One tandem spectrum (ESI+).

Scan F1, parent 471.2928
HIGH [over 33%]:
471.2918 [C23H44NaO8+ precursor]	453.2819 [C23H42NaO7+]
MID [8 to 33%]:
383.2392 [C19H36NaO6+]
LOW [up to 8%]:
436.2686	295.1871 [C15H28NaO4+]	156.8103	72.9191
ID: Level 4: C23H44O8 | [M+Na]+. Observed at 4.0 min.

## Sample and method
Source given for the study: environmental samples
Instrument: Q Exactive
Study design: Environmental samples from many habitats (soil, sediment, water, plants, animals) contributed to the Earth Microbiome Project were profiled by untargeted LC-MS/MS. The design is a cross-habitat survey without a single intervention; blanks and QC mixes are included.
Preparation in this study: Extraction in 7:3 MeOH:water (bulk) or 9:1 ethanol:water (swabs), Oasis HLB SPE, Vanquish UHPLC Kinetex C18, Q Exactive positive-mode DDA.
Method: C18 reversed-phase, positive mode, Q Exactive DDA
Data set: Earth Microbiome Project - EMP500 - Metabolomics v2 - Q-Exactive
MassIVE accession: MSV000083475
